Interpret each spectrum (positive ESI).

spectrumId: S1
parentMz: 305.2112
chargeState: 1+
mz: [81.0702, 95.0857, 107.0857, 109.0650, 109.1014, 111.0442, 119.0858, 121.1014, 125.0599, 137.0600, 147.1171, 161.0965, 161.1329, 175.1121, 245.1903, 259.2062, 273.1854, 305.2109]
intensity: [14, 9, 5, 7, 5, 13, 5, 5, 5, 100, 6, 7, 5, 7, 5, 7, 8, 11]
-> Composition C19H29O3+; not identified further. Retention time: 10.5 min.
Fragment ions: 305.2109 = precursor; 273.1854 = C18H25O2+; 259.2062 = C18H27O+; 245.1903 = C17H25O+; 175.1121 = C12H15O+; 161.1329 = C12H17+; 161.0965 = C11H13O+; 147.1171 = C11H15+; 137.0600 = C8H9O2+; 125.0599 = C7H9O2+; 121.1014 = C9H13+; 119.0858 = C9H11+; 111.0442 = C6H7O2+; 109.1014 = C8H13+; 109.0650 = C7H9O+; 107.0857 = C8H11+; 95.0857 = C7H11+; 81.0702 = C6H9+

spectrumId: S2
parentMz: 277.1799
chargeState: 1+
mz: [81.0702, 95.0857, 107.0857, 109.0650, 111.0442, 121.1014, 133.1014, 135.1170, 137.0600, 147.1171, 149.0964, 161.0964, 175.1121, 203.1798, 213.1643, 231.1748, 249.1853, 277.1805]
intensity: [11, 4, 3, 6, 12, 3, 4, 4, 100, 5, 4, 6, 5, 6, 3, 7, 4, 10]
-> Composition C17H25O3+; not identified further. Retention time: 10.7 min.
Fragment ions: 277.1805 = precursor; 231.1748 = C16H23O+; 203.1798 = C15H23+; 175.1121 = C12H15O+; 161.0964 = C11H13O+; 147.1171 = C11H15+; 137.0600 = C8H9O2+; 135.1170 = C10H15+; 111.0442 = C6H7O2+; 109.0650 = C7H9O+; 81.0702 = C6H9+

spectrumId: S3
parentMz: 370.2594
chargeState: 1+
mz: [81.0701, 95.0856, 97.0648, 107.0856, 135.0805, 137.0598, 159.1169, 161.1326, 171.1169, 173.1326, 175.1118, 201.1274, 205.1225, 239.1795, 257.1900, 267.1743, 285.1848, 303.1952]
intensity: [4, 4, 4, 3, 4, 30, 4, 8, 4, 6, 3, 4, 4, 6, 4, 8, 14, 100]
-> C20H36NO5+; most likely C20H32O5 as [M+NH4]+. No structure assigned. Retention time: 10.2 min.
Fragment ions: 303.1952 = C19H27O3+; 285.1848 = C19H25O2+; 267.1743 = C19H23O+; 257.1900 = C18H25O+; 239.1795 = C18H23+; 173.1326 = C13H17+; 161.1326 = C12H17+; 159.1169 = C12H15+; 137.0598 = C8H9O2+; 135.0805 = C9H11O+; 97.0648 = C6H9O+; 95.0856 = C7H11+

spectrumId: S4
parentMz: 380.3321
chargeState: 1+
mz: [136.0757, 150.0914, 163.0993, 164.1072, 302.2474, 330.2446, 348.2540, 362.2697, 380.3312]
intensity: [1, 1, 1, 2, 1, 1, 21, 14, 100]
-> No confident match or formula. Retention time: 10.5 min.

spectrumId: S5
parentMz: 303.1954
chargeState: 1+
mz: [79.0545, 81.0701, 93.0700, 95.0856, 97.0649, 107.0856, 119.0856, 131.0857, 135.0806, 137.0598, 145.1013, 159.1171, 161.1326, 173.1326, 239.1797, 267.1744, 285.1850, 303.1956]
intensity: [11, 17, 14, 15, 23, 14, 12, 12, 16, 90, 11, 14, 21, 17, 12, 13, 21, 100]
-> Composition C19H27O3+; not identified further. Likely class: Steroids and steroid derivatives. Retention time: 10.2 min.
Fragment ions: 303.1956 = precursor; 285.1850 = C19H25O2+; 267.1744 = C19H23O+; 239.1797 = C18H23+; 173.1326 = C13H17+; 161.1326 = C12H17+; 159.1171 = C12H15+; 145.1013 = C11H13+; 137.0598 = C8H9O2+; 135.0806 = C9H11O+; 131.0857 = C10H11+; 119.0856 = C9H11+; 107.0856 = C8H11+; 97.0649 = C6H9O+; 95.0856 = C7H11+; 93.0700 = C7H9+; 81.0701 = C6H9+; 79.0545 = C6H7+

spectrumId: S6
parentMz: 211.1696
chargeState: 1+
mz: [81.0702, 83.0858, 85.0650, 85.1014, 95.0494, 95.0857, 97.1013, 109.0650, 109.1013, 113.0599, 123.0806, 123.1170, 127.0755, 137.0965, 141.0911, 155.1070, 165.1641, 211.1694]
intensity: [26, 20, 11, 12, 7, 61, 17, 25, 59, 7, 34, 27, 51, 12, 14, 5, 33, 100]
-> C13H23O2+; most likely C13H22O2 as [M+H]+. No structure assigned. Retention time: 10.1 min.
Fragment ions: 211.1694 = precursor; 165.1641 = C12H21+; 155.1070 = C9H15O2+; 141.0911 = C8H13O2+; 137.0965 = C9H13O+; 127.0755 = C7H11O2+; 123.1170 = C9H15+; 123.0806 = C8H11O+; 113.0599 = C6H9O2+; 109.1013 = C8H13+; 109.0650 = C7H9O+; 97.1013 = C7H13+; 95.0857 = C7H11+; 95.0494 = C6H7O+; 85.1014 = C6H13+; 85.0650 = C5H9O+; 83.0858 = C6H11+; 81.0702 = C6H9+

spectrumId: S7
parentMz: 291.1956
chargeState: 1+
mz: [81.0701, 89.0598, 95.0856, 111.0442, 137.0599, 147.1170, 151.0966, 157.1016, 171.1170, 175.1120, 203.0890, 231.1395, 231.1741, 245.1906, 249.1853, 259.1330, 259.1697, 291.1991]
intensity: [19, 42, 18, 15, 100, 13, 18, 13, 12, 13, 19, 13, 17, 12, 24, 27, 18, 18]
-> Composition C18H27O3+; not identified further. Retention time: 10.3 min.
Fragment ions: 291.1991 = precursor; 259.1697 = C17H23O2+; 249.1853 = C16H25O2+; 245.1906 = C17H25O+; 231.1741 = C16H23O+; 175.1120 = C12H15O+; 171.1170 = C13H15+; 157.1016 = C12H13+; 147.1170 = C11H15+; 137.0599 = C8H9O2+; 111.0442 = C6H7O2+; 95.0856 = C7H11+; 81.0701 = C6H9+

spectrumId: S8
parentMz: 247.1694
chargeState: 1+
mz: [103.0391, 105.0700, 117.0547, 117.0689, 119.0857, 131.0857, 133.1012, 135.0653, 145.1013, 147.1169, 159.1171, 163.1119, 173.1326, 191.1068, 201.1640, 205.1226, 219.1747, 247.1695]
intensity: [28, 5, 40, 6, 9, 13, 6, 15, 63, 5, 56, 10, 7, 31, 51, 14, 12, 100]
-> Composition C16H23O2+; not identified further. Retention time: 10.3 min.
Fragment ions: 247.1695 = precursor; 219.1747 = C15H23O+; 205.1226 = C13H17O2+; 201.1640 = C15H21+; 191.1068 = C12H15O2+; 173.1326 = C13H17+; 163.1119 = C11H15O+; 159.1171 = C12H15+; 147.1169 = C11H15+; 145.1013 = C11H13+; 133.1012 = C10H13+; 131.0857 = C10H11+; 119.0857 = C9H11+; 105.0700 = C8H9+

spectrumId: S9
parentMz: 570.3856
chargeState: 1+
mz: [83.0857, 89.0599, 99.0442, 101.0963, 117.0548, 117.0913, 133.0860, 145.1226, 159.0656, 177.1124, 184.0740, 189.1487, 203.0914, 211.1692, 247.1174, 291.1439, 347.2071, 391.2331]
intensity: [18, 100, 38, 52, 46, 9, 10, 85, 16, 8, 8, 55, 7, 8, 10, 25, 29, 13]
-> C27H56NO11+; most likely C27H52O11 as [M+NH4]+. No structure assigned. Retention time: 10.1 min.
Possible structures for C27H52O11 [M+NH4]+ (probability): CCCCOCCOCCOCCOCCOC(=O)CCCC(=O)OCCOCCOCCOCCCC (in silico): 0.13; not listed: 0.87
Fragment ions: 291.1439 = C13H23O7+; 247.1174 = C11H19O6+; 211.1692 = C13H23O2+; 203.0914 = C9H15O5+; 189.1487 = C10H21O3+; 177.1124 = C8H17O4+; 159.0656 = C7H11O4+; 145.1226 = C8H17O2+; 133.0860 = C6H13O3+; 117.0913 = C6H13O2+; 117.0548 = C5H9O3+; 101.0963 = C6H13O+; 99.0442 = C5H7O2+; 89.0599 = C4H9O2+; 83.0857 = C6H11+

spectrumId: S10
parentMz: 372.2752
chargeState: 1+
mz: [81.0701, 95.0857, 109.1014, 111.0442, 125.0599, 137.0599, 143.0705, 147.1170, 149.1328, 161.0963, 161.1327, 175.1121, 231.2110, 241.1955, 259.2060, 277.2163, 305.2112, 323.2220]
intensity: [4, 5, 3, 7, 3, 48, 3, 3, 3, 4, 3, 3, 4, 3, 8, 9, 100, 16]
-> Composition C20H38NO5+; not identified further. Retention time: 10.5 min.
Fragment ions: 323.2220 = C19H31O4+; 305.2112 = C19H29O3+; 277.2163 = C18H29O2+; 259.2060 = C18H27O+; 231.2110 = C17H27+; 137.0599 = C8H9O2+; 111.0442 = C6H7O2+; 95.0857 = C7H11+; 81.0701 = C6H9+

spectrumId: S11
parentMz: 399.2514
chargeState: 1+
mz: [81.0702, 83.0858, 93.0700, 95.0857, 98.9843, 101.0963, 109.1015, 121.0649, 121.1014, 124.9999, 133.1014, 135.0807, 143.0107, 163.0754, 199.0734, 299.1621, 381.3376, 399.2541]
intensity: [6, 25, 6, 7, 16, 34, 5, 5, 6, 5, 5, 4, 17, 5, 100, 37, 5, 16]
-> C18H39O7P, [M+H]+: Tri(butoxyethyl)phosphate or an isomer (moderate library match). CCCCOCCOP(=O)(OCCOCCCC)OCCOCCCC. Compound class: Organic acids and derivatives > Organic phosphoric acids and derivatives. Retention time: 10.4 min.
Fragment ions: 399.2541 = precursor; 299.1621 = C12H28O6P+; 199.0734 = C6H16O5P+; 143.0107 = C2H8O5P+; 124.9999 = C2H6O4P+; 101.0963 = C6H13O+; 98.9843 = H4O4P+; 83.0858 = C6H11+

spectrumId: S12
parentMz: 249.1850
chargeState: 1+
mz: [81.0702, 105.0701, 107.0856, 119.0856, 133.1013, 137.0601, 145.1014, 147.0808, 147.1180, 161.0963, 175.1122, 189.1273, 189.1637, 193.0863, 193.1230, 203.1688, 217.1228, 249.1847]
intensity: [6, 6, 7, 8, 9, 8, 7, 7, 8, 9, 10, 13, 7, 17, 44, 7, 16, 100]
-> Composition C16H25O2+; not identified further. Retention time: 10.3 min.
Fragment ions: 249.1847 = precursor; 193.1230 = C12H17O2+; 189.1637 = C14H21+; 189.1273 = C13H17O+; 175.1122 = C12H15O+; 161.0963 = C11H13O+; 147.1180 = C11H15+; 147.0808 = C10H11O+; 145.1014 = C11H13+; 137.0601 = C8H9O2+; 133.1013 = C10H13+; 119.0856 = C9H11+; 107.0856 = C8H11+; 105.0701 = C8H9+; 81.0702 = C6H9+

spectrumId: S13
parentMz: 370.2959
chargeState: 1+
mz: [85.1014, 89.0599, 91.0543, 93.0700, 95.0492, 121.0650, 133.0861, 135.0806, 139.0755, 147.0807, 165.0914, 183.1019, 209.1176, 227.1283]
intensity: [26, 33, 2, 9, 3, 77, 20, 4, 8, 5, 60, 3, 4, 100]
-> C21H40NO4+; most likely C21H36O4 as [M+NH4]+. No structure assigned. Likely class: Phenol ethers. Retention time: 10.7 min.
Possible structures for C21H36O4 [M+NH4]+ (probability): CCCCCCC(C)(C)c1ccc(OCCOCCOCCO)cc1: 0.29; not listed: 0.71
Fragment ions: 227.1283 = C12H19O4+; 165.0914 = C10H13O2+; 147.0807 = C10H11O+; 139.0755 = C8H11O2+; 135.0806 = C9H11O+; 121.0650 = C8H9O+; 93.0700 = C7H9+; 85.1014 = C6H13+

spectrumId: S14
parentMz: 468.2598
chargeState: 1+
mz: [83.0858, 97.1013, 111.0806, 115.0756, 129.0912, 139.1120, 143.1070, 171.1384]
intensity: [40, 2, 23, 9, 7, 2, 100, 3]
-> Formula only (level 4): C24H34O8, [M+NH4]+. Retention time: 10.4 min.
Fragment ions: 143.1070 = C8H15O2+; 129.0912 = C7H13O2+; 115.0756 = C6H11O2+; 111.0806 = C7H11O+; 83.0858 = C6H11+

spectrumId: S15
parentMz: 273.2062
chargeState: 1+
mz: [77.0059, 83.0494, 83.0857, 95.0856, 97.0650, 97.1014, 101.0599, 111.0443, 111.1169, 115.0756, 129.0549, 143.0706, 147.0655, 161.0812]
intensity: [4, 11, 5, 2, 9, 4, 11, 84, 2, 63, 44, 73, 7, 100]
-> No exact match. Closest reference: dibutyladipate, CCCCOC(=O)CCCCC(=O)OCCCC ([M+H]+ 259.1904), shifted by +14.0157 (+CH2). (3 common, 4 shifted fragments) That gives C15H28O4 ([M+H]+). Suggests one more CH2 (methylated form or homolog). The scaffold is a hypothesis. Retention time: 10.7 min.
Fragment ions: 161.0812 = C7H13O4+; 147.0655 = C6H11O4+; 143.0706 = C7H11O3+; 129.0549 = C6H9O3+; 115.0756 = C6H11O2+; 111.0443 = C6H7O2+; 101.0599 = C5H9O2+; 97.0650 = C6H9O+; 83.0494 = C5H7O+

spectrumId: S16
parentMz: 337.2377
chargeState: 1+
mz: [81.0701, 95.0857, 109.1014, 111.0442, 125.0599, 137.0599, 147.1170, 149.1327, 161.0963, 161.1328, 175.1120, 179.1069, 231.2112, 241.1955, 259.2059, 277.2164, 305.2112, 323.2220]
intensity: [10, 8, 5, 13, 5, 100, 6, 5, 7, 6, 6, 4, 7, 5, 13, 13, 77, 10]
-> Composition C20H33O4+; not identified further. Retention time: 10.5 min.
Fragment ions: 323.2220 = C19H31O4+; 305.2112 = C19H29O3+; 277.2164 = C18H29O2+; 259.2059 = C18H27O+; 241.1955 = C18H25+; 231.2112 = C17H27+; 179.1069 = C11H15O2+; 175.1120 = C12H15O+; 161.1328 = C12H17+; 161.0963 = C11H13O+; 149.1327 = C11H17+; 147.1170 = C11H15+; 137.0599 = C8H9O2+; 125.0599 = C7H9O2+; 111.0442 = C6H7O2+; 109.1014 = C8H13+; 95.0857 = C7H11+; 81.0701 = C6H9+

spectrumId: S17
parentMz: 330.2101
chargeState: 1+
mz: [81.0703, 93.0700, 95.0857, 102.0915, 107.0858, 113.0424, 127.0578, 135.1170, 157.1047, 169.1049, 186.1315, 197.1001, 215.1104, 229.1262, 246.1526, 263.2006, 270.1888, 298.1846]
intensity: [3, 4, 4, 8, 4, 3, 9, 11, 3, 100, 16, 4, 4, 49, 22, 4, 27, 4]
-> C17H32NO3S+; most likely C17H31NO3S as [M+H]+. No structure assigned. Likely class: Carboxylic acids and derivatives. Retention time: 10.5 min.
Fragment ions: 270.1888 = C15H28NOS+; 263.2006 = C17H27O2+; 246.1526 = C12H24NO2S+; 229.1262 = C12H21O2S+; 215.1104 = C11H19O2S+; 186.1315 = C10H20NS+; 169.1049 = C10H17S+; 135.1170 = C10H15+; 127.0578 = C7H11S+; 102.0915 = C5H12NO+

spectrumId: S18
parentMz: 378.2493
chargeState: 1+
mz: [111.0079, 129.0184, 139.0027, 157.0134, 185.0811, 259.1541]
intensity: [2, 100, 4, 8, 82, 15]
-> Tributyl citrate, C18H32O7, [M+NH4]+, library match (level 2). SMILES CCCCOC(=O)CC(O)(CC(=O)OCCCC)C(=O)OCCCC. (Organic acids and derivatives > Carboxylic acids and derivatives). Retention time: 10.6 min.
Fragment ions: 259.1541 = C13H23O5+; 185.0811 = C9H13O4+; 157.0134 = C6H5O5+; 129.0184 = C5H5O4+; 111.0079 = C5H3O3+

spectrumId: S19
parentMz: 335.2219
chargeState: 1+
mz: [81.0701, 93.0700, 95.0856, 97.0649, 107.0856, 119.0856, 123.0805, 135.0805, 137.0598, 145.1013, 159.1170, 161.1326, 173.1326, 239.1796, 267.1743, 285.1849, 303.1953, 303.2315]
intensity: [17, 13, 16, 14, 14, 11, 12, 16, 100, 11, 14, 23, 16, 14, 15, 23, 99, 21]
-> Composition C20H31O4+; not identified further. Retention time: 10.2 min.
Fragment ions: 303.1953 = C19H27O3+; 285.1849 = C19H25O2+; 267.1743 = C19H23O+; 239.1796 = C18H23+; 173.1326 = C13H17+; 161.1326 = C12H17+; 159.1170 = C12H15+; 145.1013 = C11H13+; 137.0598 = C8H9O2+; 135.0805 = C9H11O+; 123.0805 = C8H11O+; 119.0856 = C9H11+; 107.0856 = C8H11+; 97.0649 = C6H9O+; 95.0856 = C7H11+; 93.0700 = C7H9+; 81.0701 = C6H9+

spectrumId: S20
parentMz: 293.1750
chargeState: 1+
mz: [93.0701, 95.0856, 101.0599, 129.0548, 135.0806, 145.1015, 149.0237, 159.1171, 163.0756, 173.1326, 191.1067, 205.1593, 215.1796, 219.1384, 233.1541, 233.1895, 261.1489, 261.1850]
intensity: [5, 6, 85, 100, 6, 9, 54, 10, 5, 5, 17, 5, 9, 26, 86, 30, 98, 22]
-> C17H25O4+; most likely C17H24O4 as [M+H]+. No structure assigned. Retention time: 10.6 min.
Possible structures for C17H24O4 [M+H]+ (probability): COC(=O)CCCC(=O)c1cc(C(C)C)c(OC)cc1C: 0.11; methyl 5-(4-ethoxy-2,3,6-trimethylphenyl)-5-oxopentanoate, CCOc1cc(C)c(C(=O)CCCC(=O)OC)c(C)c1C: 0.06; not listed: 0.83
Fragment ions: 261.1489 = C16H21O3+; 233.1541 = C15H21O2+; 219.1384 = C14H19O2+; 215.1796 = C16H23+; 205.1593 = C14H21O+; 191.1067 = C12H15O2+; 173.1326 = C13H17+; 163.0756 = C10H11O2+; 159.1171 = C12H15+; 149.0237 = C8H5O3+; 145.1015 = C11H13+; 135.0806 = C9H11O+; 129.0548 = C6H9O3+; 101.0599 = C5H9O2+; 95.0856 = C7H11+; 93.0701 = C7H9+

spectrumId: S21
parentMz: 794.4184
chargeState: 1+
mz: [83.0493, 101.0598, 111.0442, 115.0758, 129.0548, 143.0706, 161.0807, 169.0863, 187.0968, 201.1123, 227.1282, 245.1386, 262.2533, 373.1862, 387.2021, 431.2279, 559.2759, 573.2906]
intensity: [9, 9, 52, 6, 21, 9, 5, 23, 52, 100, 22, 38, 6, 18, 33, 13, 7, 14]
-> C37H64NO17+; most likely C37H60O17 as [M+NH4]+. No structure assigned. Retention time: 10.1 min.
Fragment ions: 573.2906 = C28H45O12+; 559.2759 = C27H43O12+; 431.2279 = C21H35O9+; 387.2021 = C19H31O8+; 373.1862 = C18H29O8+; 262.2533 = C18H32N+; 245.1386 = C12H21O5+; 227.1282 = C12H19O4+; 201.1123 = C10H17O4+; 187.0968 = C9H15O4+; 169.0863 = C9H13O3+; 161.0807 = C7H13O4+; 143.0706 = C7H11O3+; 129.0548 = C6H9O3+; 115.0758 = C6H11O2+; 111.0442 = C6H7O2+; 101.0598 = C5H9O2+; 83.0493 = C5H7O+

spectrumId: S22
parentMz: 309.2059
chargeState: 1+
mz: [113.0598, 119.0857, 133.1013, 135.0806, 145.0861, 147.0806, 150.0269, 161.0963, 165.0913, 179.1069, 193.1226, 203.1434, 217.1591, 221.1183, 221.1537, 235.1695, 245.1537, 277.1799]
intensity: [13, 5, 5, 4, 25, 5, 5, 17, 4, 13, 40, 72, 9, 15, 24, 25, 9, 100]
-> Composition C18H29O4+; not identified further. Retention time: 10.5 min.
Fragment ions: 277.1799 = C17H25O3+; 245.1537 = C16H21O2+; 235.1695 = C15H23O2+; 221.1537 = C14H21O2+; 221.1183 = C13H17O3+; 217.1591 = C15H21O+; 203.1434 = C14H19O+; 193.1226 = C12H17O2+; 179.1069 = C11H15O2+; 165.0913 = C10H13O2+; 161.0963 = C11H13O+; 147.0806 = C10H11O+; 145.0861 = C7H13O3+; 135.0806 = C9H11O+; 133.1013 = C10H13+; 119.0857 = C9H11+; 113.0598 = C6H9O2+

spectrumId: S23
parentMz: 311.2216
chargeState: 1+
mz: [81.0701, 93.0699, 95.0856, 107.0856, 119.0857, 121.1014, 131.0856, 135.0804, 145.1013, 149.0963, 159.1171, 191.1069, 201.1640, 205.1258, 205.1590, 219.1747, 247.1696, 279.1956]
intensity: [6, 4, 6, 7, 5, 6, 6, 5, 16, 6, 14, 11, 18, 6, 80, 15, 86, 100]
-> C18H31O4+; most likely C18H30O4 as [M+H]+. No structure assigned. Retention time: 10.2 min.
Fragment ions: 279.1956 = C17H27O3+; 247.1696 = C16H23O2+; 219.1747 = C15H23O+; 205.1590 = C14H21O+; 201.1640 = C15H21+; 159.1171 = C12H15+; 149.0963 = C10H13O+; 145.1013 = C11H13+; 135.0804 = C9H11O+; 131.0856 = C10H11+; 121.1014 = C9H13+; 119.0857 = C9H11+; 107.0856 = C8H11+; 95.0856 = C7H11+; 93.0699 = C7H9+; 81.0701 = C6H9+

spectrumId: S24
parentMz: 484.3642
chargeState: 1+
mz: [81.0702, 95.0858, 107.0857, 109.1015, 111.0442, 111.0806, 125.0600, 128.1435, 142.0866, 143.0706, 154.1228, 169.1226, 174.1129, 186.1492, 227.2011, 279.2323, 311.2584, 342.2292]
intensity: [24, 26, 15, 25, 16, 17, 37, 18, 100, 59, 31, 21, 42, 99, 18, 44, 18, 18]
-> Composition C27H50NO6+; not identified further. Retention time: 10.6 min.
Fragment ions: 311.2584 = C19H35O3+; 279.2323 = C18H31O2+; 227.2011 = C14H27O2+; 186.1492 = C10H20NO2+; 174.1129 = C8H16NO3+; 169.1226 = C10H17O2+; 154.1228 = C9H16NO+; 143.0706 = C7H11O3+; 142.0866 = C7H12NO2+; 128.1435 = C8H18N+; 125.0600 = C7H9O2+; 111.0806 = C7H11O+; 111.0442 = C6H7O2+; 109.1015 = C8H13+; 107.0857 = C8H11+; 95.0858 = C7H11+; 81.0702 = C6H9+

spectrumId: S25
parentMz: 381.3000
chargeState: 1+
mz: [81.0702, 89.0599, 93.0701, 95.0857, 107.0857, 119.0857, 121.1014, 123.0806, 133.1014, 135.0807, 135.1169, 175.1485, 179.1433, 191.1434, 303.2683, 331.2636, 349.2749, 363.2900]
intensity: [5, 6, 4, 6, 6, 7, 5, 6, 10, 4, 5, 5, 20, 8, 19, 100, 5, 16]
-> Composition C23H41O4+; not identified further. Retention time: 10.7 min.
Fragment ions: 363.2900 = C23H39O3+; 349.2749 = C22H37O3+; 331.2636 = C22H35O2+; 303.2683 = C21H35O+; 191.1434 = C13H19O+; 179.1433 = C12H19O+; 175.1485 = C13H19+; 135.1169 = C10H15+; 135.0807 = C9H11O+; 133.1014 = C10H13+; 123.0806 = C8H11O+; 121.1014 = C9H13+; 119.0857 = C9H11+; 107.0857 = C8H11+; 95.0857 = C7H11+; 93.0701 = C7H9+; 81.0702 = C6H9+

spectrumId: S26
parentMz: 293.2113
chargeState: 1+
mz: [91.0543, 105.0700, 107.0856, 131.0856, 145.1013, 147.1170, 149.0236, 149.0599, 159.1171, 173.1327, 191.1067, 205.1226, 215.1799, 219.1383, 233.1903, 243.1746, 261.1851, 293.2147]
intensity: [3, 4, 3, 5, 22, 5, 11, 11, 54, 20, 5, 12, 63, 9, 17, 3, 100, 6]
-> Composition C18H29O3+; not identified further. Retention time: 10.5 min.
Fragment ions: 293.2147 = precursor; 261.1851 = C17H25O2+; 233.1903 = C16H25O+; 219.1383 = C14H19O2+; 215.1799 = C16H23+; 205.1226 = C13H17O2+; 191.1067 = C12H15O2+; 173.1327 = C13H17+; 159.1171 = C12H15+; 149.0599 = C9H9O2+; 147.1170 = C11H15+; 145.1013 = C11H13+; 131.0856 = C10H11+; 105.0700 = C8H9+

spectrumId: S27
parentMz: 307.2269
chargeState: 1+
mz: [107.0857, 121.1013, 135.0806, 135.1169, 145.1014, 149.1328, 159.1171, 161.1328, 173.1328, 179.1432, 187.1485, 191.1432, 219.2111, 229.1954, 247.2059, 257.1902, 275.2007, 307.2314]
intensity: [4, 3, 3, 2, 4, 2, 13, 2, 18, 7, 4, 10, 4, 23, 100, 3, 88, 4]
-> C19H31O3+; most likely C19H30O3 as [M+H]+. No structure assigned. Retention time: 10.7 min.
Fragment ions: 275.2007 = C18H27O2+; 247.2059 = C17H27O+; 229.1954 = C17H25+; 219.2111 = C16H27+; 191.1432 = C13H19O+; 179.1432 = C12H19O+; 173.1328 = C13H17+; 159.1171 = C12H15+

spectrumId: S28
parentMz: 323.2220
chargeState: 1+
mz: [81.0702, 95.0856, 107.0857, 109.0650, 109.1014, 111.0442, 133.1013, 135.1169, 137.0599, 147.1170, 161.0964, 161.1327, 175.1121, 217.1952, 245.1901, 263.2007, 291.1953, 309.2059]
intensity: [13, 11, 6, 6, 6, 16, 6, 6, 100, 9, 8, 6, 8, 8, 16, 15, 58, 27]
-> Composition C19H31O4+; not identified further. Retention time: 10.3 min.
Fragment ions: 309.2059 = C18H29O4+; 291.1953 = C18H27O3+; 263.2007 = C17H27O2+; 245.1901 = C17H25O+; 217.1952 = C16H25+; 175.1121 = C12H15O+; 161.1327 = C12H17+; 161.0964 = C11H13O+; 147.1170 = C11H15+; 137.0599 = C8H9O2+; 135.1169 = C10H15+; 133.1013 = C10H13+; 111.0442 = C6H7O2+; 109.1014 = C8H13+; 109.0650 = C7H9O+; 107.0857 = C8H11+; 95.0856 = C7H11+; 81.0702 = C6H9+

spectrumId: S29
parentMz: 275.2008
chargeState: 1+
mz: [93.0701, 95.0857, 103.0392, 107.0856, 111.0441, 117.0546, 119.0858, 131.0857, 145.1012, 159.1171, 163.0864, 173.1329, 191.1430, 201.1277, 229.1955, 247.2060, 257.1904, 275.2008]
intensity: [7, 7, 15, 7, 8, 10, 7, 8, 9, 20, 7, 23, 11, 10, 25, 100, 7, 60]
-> Composition C18H27O2+; not identified further. Co-elutes with S27, which gives this ion as a fragment: possibly formed in the source. Retention time: 10.7 min.
Fragment ions: 275.2008 = precursor; 257.1904 = C18H25O+; 247.2060 = C17H27O+; 229.1955 = C17H25+; 201.1277 = C14H17O+; 191.1430 = C13H19O+; 173.1329 = C13H17+; 159.1171 = C12H15+; 145.1012 = C11H13+; 131.0857 = C10H11+; 119.0858 = C9H11+; 111.0441 = C6H7O2+; 107.0856 = C8H11+; 95.0857 = C7H11+; 93.0701 = C7H9+

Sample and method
Source given for the study: environmental samples
Instrument: Q Exactive
Extract: solid-phase extraction (PPL)
Setting: coral reef, Moorea
Material: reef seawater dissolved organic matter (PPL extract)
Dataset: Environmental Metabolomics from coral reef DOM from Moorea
